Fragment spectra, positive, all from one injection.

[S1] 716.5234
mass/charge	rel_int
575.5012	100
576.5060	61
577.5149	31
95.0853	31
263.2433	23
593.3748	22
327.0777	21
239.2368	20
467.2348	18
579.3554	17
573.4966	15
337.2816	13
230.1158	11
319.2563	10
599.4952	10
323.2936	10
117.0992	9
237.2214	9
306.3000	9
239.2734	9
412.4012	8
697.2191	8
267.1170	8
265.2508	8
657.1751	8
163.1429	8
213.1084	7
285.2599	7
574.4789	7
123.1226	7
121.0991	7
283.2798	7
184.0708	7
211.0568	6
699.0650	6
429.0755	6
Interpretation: Ion formula C39H75NO8P+; adduct and structure open. Class: Glycerophospholipids. Estimated probability 0.98. Observed at 560 s.
Peak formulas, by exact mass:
  575.5012 C37H67O4+ (loss of C2H8NO4P)
  323.2936 C21H39O2+
  285.2599 C21H33+
  267.1170 C21H15+
  265.2508 C18H33O+
  239.2734 C17H35+
  239.2368 C16H31O+
  237.2214 C16H29O+
  95.0853 C7H11+

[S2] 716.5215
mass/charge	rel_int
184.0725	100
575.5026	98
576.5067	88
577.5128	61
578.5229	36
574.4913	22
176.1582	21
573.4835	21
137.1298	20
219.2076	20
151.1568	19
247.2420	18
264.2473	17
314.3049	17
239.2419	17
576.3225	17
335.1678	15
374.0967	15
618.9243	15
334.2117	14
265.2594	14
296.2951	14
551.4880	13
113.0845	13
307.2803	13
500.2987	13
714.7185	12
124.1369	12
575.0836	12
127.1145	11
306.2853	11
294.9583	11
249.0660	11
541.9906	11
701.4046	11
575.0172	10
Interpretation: Ion formula C39H75NO8P+; adduct and structure open. Class: Glycerophospholipids. Estimated probability 0.99. Observed at 452 s.
Peak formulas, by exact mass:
  576.5067 C33H71NO4P+ (loss of C6H4O4)
  575.5026 C37H67O4+ (loss of C2H8NO4P)
  574.4913 C33H69NO4P+ (loss of C6H6O4)
  334.2117 C16H33NO4P+
  314.3049 C19H40NO2+
  296.2951 C19H38NO+
  249.0660 C13H14O3P+
  247.2420 C18H31+
  184.0725 C5H15NO4P+

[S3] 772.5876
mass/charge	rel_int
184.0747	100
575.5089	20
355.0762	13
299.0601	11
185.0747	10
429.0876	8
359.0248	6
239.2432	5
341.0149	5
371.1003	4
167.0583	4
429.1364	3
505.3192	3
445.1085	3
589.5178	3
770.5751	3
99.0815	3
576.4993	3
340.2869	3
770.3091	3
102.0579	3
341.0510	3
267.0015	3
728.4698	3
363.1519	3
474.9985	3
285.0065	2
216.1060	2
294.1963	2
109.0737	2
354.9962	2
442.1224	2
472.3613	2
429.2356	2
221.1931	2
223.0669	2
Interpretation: Ion formula probably C43H83NO8P+. Class: Glycerophospholipids. Estimated probability 0.74. Observed at 547 s.

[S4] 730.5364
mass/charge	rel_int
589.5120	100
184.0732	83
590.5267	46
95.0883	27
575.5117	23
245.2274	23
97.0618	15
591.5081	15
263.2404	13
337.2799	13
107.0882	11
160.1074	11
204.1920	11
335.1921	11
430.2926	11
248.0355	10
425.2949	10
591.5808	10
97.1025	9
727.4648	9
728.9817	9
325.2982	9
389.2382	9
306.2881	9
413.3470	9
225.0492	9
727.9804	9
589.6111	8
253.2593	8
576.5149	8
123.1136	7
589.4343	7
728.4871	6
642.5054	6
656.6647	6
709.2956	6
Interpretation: Ion formula C40H77NO8P+; adduct and structure open. Class: Glycerophospholipids. Estimated probability 0.97. Observed at 566 s.
Peak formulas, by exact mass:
  591.5081 C34H72O5P+ (loss of C6H5NO3)
  590.5267 C34H73NO4P+ (loss of C6H4O4)
  430.2926 C19H45NO7P+
  245.2274 C18H29+
  184.0732 C5H15NO4P+
  97.1025 C7H13+

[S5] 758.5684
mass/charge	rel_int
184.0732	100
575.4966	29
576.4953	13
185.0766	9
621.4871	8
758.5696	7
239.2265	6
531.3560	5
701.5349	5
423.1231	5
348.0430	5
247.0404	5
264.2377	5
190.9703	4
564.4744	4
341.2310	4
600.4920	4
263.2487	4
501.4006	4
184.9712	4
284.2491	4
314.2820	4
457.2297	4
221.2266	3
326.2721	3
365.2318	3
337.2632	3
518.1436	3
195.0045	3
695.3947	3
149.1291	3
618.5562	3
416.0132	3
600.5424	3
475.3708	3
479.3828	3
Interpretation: Fragments are those of a phosphatidylcholine. Mass fits PC 34:2, C42H80NO8P, as [M+H]+. Observed at 583 s.
Peak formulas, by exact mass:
  758.5696 C42H81NO8P+ (precursor)
  564.4744 C31H67NO5P+ (loss of C11H14O3)
  184.0732 C5H15NO4P+

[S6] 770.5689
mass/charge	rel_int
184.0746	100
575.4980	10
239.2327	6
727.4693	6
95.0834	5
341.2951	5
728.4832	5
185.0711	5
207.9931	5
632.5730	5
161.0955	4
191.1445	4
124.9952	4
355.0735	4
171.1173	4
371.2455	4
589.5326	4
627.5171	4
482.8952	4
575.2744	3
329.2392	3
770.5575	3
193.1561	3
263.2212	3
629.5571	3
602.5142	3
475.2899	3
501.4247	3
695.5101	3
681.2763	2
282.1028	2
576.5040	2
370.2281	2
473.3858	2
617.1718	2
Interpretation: Ion formula C43H81NO8P+; adduct and structure open. Class: Glycerophospholipids. Estimated probability 0.99. Observed at 553 s.
Peak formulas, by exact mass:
  191.1445 C13H19O+
  171.1173 C13H15+
  161.0955 C11H13O+

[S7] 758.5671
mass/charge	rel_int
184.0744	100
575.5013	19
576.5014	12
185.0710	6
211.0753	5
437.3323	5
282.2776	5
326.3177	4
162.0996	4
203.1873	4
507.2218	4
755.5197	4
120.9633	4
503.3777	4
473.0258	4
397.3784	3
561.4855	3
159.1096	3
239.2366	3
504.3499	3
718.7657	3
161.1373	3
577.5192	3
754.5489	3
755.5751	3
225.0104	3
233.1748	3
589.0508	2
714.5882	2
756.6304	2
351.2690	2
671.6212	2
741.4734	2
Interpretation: Lipid: PC 34:2 (C42H80NO8P, [M+H]+). Observed at 587 s.
Peak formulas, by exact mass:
  576.5014 C36H66NO4+ (loss of C6H15O4P)
  575.5013 C37H67O4+ (loss of C5H14NO4P)
  282.2776 C18H36NO+
  211.0753 C14H11O2+

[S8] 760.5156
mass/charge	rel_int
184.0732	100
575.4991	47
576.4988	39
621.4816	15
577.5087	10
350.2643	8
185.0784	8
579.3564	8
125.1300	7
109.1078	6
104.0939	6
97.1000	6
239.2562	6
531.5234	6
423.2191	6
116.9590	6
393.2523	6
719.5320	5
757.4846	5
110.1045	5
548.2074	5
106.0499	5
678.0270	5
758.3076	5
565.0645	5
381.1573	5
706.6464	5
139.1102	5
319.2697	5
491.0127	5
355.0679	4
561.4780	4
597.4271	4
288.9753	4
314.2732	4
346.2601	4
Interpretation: PS 34:2, C40H74NO10P, [M+H]+; phosphatidylserine by its class-specific fragments. Observed at 574 s.
Peak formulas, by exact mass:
  621.4816 C34H70O7P+ (loss of C6H5NO3)
  597.4271 C34H62O6P+ (loss of C6H13NO4)
  576.4988 C36H66NO4+ (loss of C4H9O6P)
  393.2523 C23H38O3P+
  346.2601 C18H36NO5+
  288.9753 C9H6O9P+
  106.0499 C3H8NO3+
  97.1000 C7H13+

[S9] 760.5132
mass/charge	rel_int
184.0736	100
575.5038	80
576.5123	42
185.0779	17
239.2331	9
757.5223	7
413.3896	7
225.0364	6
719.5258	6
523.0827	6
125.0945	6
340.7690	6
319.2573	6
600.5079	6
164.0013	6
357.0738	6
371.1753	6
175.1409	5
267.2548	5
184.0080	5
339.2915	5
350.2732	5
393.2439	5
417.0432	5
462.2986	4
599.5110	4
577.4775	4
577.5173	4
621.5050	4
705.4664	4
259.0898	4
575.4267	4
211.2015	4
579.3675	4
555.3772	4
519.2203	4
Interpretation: Lipid: PS 34:2 (C40H74NO10P, [M+H]+). Observed at 575 s.
Peak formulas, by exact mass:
  705.4664 C37H70O10P+ (loss of C3H5N)
  600.5079 C35H71NO4P+ (loss of C5H4O6)
  576.5123 C33H71NO4P+ (loss of C7H4O6)
  575.5038 C37H67O4+ (loss of C3H8NO6P)
  575.4267 C35H59O6+ (loss of C5H16NO4P)
  462.2986 C23H45NO6P+
  393.2439 C26H33O3+
  371.1753 C22H28O3P+

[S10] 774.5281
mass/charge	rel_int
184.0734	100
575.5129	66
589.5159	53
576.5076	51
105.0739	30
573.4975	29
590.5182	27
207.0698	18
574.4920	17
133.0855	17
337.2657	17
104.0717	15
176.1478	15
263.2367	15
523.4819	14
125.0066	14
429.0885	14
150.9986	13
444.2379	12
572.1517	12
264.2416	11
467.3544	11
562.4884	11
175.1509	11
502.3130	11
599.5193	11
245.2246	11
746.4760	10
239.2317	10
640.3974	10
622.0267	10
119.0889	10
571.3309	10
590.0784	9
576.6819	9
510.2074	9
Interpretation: Lipid: PS 35:2 (C41H76NO10P, [M+H]+). Observed at 488 s.
Peak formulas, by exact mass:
  589.5159 C38H69O4+ (loss of C3H8NO6P)
  576.5076 C33H71NO4P+ (loss of C8H6O6)
  575.5129 C34H72O4P+ (loss of C7H5NO6)
  574.4920 C33H69NO4P+
  573.4975 C34H70O4P+
  502.3130 C22H49NO9P+
  444.2379 C18H39NO9P+
  263.2367 C18H31O+
  245.2246 C18H29+
  125.0066 C2H5O6+
  104.0717 C4H10NO2+

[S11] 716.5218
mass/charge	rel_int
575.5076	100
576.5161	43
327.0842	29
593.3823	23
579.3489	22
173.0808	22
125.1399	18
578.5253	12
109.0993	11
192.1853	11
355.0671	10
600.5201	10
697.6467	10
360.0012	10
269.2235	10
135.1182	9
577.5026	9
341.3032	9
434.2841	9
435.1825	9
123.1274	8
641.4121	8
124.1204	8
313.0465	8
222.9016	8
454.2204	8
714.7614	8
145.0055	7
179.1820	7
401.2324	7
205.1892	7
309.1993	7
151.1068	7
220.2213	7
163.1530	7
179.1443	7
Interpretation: Level 3: PE 34:2 | C39H74NO8P | [M+H]+. Only the total of carbons and double bonds is known. Observed at 567 s.
Peak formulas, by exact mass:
  575.5076 C37H67O4+ (loss of C2H8NO4P)
  341.3032 C21H41O3+
  179.1443 C12H19O+
  173.0808 C8H13O4+
  145.0055 C5H6O3P+

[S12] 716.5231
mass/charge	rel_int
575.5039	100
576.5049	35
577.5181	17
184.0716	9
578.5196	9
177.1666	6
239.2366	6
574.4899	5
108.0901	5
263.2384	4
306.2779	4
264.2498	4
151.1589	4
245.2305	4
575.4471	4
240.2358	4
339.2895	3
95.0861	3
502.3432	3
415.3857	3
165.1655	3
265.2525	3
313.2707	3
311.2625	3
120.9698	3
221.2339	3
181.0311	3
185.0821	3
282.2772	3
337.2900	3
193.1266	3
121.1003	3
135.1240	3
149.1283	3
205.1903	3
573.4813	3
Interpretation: Ion formula C39H75NO8P+; adduct and structure open. Class: Glycerophospholipids. Estimated probability 1.00. Observed at 455 s.
Peak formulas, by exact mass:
  577.5181 C37H69O4+ (loss of C2H6NO4P)
  575.5039 C37H67O4+ (loss of C2H8NO4P)
  306.2779 C20H36NO+
  263.2384 C18H31O+
  239.2366 C16H31O+
  184.0716 C5H15NO4P+

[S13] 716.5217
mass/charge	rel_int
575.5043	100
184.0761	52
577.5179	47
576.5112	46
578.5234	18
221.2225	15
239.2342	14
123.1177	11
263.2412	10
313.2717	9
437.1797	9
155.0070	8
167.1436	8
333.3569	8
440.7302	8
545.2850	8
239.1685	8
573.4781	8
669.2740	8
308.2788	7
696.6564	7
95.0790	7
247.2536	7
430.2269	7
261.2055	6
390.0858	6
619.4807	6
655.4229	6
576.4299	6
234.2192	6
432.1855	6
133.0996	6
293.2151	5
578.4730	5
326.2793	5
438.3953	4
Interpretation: Ion formula C39H75NO8P+; adduct and structure open. Class: Glycerophospholipids. Estimated probability 0.99. Observed at 453 s.
Peak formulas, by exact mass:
  577.5179 C37H69O4+ (loss of C2H6NO4P)
  576.5112 C33H71NO4P+ (loss of C6H4O4)
  575.5043 C37H67O4+ (loss of C2H8NO4P)
  438.3953 C27H52NO3+
  313.2717 C19H37O3+
  261.2055 C14H29O4+
  184.0761 C12H10NO+
  167.1436 C11H19O+
  123.1177 C9H15+

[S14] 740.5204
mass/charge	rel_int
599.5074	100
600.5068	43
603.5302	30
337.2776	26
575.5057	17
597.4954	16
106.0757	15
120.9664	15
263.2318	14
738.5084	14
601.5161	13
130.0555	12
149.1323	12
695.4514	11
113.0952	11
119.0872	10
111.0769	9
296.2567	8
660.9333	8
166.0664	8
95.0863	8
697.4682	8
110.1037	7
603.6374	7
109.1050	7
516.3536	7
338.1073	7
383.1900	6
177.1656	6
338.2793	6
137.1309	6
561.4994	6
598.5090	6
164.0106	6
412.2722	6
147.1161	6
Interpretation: PE 36:4, C41H74NO8P, [M+H]+; phosphatidylethanolamine by its class-specific fragments. Observed at 456 s.
Peak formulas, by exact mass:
  601.5161 C39H69O4+ (loss of C2H6NO4P)
  600.5068 C35H71NO4P+ (loss of C6H4O4)
  599.5074 C39H67O4+ (loss of C2H8NO4P)
  296.2567 C18H34NO2+
  166.0664 C12H8N+
  164.0106 C4H7NO4P+
  149.1323 C11H17+
  147.1161 C11H15+
  113.0952 C7H13O+
  95.0863 C7H11+

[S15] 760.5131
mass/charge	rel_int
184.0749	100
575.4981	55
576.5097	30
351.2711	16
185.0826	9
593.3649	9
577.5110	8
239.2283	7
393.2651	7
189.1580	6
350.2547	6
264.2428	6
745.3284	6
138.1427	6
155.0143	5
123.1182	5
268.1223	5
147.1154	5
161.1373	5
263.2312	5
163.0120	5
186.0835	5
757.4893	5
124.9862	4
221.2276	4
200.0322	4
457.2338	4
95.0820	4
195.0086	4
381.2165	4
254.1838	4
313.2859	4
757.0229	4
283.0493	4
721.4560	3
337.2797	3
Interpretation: Level 3: PS 34:2 | C40H74NO10P | [M+H]+. Observed at 573 s.
Peak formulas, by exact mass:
  576.5097 C33H71NO4P+ (loss of C7H4O6)
  457.2338 C23H38O7P+
  393.2651 C23H37O5+
  381.2165 C21H34O4P+
  351.2711 C18H39O6+
  350.2547 C17H36NO6+
  221.2276 C16H29+
  200.0322 C4H11NO6P+
  147.1154 C11H15+

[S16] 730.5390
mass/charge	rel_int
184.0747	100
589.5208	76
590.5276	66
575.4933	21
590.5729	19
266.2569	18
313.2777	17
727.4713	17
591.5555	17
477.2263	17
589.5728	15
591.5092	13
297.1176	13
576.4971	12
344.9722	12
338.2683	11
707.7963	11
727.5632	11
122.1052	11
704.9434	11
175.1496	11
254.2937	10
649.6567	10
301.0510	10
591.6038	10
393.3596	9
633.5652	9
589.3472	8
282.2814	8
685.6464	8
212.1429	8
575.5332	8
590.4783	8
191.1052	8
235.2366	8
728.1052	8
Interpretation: Ion formula C40H77NO8P+; adduct and structure open. Class: Glycerophospholipids. Estimated probability 0.91. Observed at 566 s.
Peak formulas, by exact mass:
  591.5092 C34H72O5P+ (loss of C6H5NO3)
  590.5276 C34H73NO4P+ (loss of C6H4O4)
  590.4783 C36H64NO5+ (loss of C4H13O3P)
  589.5208 C38H69O4+ (loss of C2H8NO4P)
  576.4971 C36H66NO4+ (loss of C4H11O4P)
  338.2683 C20H36NO3+
  212.1429 C15H18N+
  191.1052 C12H15O2+

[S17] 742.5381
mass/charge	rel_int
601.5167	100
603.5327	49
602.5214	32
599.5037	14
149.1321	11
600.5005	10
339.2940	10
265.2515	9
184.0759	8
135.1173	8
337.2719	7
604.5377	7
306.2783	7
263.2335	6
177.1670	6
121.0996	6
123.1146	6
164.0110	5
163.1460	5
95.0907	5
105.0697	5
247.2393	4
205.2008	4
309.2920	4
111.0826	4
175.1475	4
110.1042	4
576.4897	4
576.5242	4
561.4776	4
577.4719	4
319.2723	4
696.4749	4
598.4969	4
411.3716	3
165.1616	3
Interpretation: Ion formula C41H77NO8P+; adduct and structure open. Class: Glycerophospholipids. Estimated probability 0.99. Observed at 482 s.
Peak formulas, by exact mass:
  603.5327 C39H71O4+ (loss of C2H6NO4P)
  601.5167 C39H69O4+ (loss of C2H8NO4P)
  600.5005 C38H66NO4+ (loss of C3H11O4P)
  599.5037 C39H67O4+ (loss of C2H10NO4P)
  337.2719 C21H37O3+
  306.2783 C20H36NO+
  265.2515 C18H33O+
  184.0759 C12H10NO+
  175.1475 C13H19+
  164.0110 C4H7NO4P+
  149.1321 C11H17+
  135.1173 C10H15+
  105.0697 C8H9+

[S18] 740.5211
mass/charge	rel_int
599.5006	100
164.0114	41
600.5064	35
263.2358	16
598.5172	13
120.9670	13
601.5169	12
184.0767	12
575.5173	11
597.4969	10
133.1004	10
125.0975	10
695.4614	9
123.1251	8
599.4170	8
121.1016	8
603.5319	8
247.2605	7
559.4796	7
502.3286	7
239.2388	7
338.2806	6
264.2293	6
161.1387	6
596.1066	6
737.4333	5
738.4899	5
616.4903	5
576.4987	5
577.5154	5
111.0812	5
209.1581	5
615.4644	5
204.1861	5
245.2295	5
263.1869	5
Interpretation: Ion formula C41H75NO8P+; adduct and structure open. Class: Glycerophospholipids. Estimated probability 0.95. Observed at 458 s.
Peak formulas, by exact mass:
  695.4614 C39H68O8P+ (loss of C2H7N)
  616.4903 C38H66NO5+ (loss of C3H9O3P)
  603.5319 C39H71O4+ (loss of C2H4NO4P)
  601.5169 C39H69O4+ (loss of C2H6NO4P)
  599.5006 C39H67O4+ (loss of C2H8NO4P)
  598.5172 C39H68NO3+ (loss of C2H7O5P)
  597.4969 C36H70O4P+ (loss of C5H5NO4)
  577.5154 C37H69O4+ (loss of C4H6NO4P)
  576.4987 C36H66NO4+ (loss of C5H9O4P)
  502.3286 C26H49NO6P+
  338.2806 C17H41NO3P+
  263.2358 C18H31O+
  263.1869 C13H27O5+
  239.2388 C16H31O+
  184.0767 C12H10NO+
  164.0114 C4H7NO4P+
  133.1004 C10H13+
  121.1016 C9H13+
  111.0812 C7H11O+

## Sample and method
Acquired on: maXis
Run type: blank
Method: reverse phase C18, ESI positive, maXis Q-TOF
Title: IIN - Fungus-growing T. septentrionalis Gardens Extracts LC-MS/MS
